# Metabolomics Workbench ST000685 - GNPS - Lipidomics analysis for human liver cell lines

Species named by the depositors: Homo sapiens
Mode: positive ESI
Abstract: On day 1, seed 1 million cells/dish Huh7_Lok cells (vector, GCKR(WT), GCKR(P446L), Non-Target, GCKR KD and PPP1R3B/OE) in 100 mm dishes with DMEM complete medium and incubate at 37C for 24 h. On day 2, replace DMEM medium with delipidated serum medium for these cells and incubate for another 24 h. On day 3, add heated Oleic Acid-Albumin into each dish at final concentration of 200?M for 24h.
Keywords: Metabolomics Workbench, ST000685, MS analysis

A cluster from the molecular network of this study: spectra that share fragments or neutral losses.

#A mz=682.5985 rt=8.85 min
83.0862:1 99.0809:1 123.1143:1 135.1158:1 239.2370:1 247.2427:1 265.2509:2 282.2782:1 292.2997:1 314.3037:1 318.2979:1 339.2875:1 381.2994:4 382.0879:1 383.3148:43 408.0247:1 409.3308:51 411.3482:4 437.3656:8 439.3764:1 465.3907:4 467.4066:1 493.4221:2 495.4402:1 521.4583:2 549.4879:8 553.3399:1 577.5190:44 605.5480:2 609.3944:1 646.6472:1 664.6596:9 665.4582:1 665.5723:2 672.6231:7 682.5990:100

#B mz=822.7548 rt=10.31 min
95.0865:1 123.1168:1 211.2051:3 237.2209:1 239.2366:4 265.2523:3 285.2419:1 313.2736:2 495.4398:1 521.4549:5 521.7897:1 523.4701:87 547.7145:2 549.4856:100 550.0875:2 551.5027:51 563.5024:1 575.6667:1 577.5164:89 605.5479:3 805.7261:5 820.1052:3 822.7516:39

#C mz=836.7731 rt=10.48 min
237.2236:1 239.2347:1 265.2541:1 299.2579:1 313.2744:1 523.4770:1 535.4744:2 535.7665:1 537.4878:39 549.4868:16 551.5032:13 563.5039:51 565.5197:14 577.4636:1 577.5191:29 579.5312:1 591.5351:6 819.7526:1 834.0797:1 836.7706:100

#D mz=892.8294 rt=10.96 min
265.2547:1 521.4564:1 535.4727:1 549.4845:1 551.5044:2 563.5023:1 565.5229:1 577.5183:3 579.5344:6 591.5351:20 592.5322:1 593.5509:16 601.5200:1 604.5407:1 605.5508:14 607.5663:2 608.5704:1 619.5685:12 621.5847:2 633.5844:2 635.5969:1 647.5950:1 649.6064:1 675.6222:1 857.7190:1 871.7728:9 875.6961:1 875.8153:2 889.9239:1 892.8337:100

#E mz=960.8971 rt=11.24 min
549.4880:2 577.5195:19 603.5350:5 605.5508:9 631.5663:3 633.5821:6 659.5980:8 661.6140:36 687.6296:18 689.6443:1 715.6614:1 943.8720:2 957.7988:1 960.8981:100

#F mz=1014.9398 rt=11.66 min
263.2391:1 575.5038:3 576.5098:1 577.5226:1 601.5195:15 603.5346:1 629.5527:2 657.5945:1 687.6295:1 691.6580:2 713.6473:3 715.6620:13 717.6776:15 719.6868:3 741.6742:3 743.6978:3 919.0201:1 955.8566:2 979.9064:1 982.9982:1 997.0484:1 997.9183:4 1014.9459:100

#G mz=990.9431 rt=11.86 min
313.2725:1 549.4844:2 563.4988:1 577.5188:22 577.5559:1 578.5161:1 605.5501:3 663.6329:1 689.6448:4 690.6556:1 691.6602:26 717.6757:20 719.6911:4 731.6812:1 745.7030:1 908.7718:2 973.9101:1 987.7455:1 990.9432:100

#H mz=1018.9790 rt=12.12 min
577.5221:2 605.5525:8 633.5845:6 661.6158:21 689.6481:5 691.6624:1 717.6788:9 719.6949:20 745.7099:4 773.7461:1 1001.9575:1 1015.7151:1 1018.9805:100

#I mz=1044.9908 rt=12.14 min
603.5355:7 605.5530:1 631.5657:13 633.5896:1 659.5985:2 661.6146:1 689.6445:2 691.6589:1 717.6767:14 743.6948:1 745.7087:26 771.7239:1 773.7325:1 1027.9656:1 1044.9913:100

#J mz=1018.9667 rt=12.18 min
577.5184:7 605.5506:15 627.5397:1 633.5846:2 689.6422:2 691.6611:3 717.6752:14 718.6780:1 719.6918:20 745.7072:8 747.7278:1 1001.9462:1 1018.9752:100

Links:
J to I: +26.0241, +C2H2
G to I: +54.0477, +C4H6
H to I: +26.0118, +C2H2
F to I: +30.0511, +C2H6
D to J: +126.1373, +C9H18
B to G: +168.1884, +C12H24
E to G: +30.0460, +C2H6
C to G: +154.1700, +C11H22
A to G: +308.3446, +C22H44

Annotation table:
I: Ion formula probably C67H130NO6+.
J: Ion formula probably C65H128NO6+.
G: [M+NH4]+ of TG 60:1, C63H120O6 (rule-based lipid annotation).
H: [M+NH4]+ of TG 62:1, C65H124O6 (rule-based lipid annotation).
F: Composition C65H124NO6+; not identified further. Class: Glycerolipids.
D: [M+NH4]+ of TG 53:1, C56H106O6 (rule-based lipid annotation). Only the total of carbons and double bonds is known.
B: triacylglycerol; TG 48:1; C51H96O6; [M+NH4]+.
E: triacylglycerol; TG 58:2; C61H114O6; [M+NH4]+.
C: Level 3: TG 49:1 | C52H98O6 | [M+NH4]+. Sum composition; the individual chains are not resolved.
A: triacylglycerol; TG 38:1; C41H76O6; [M+NH4]+.
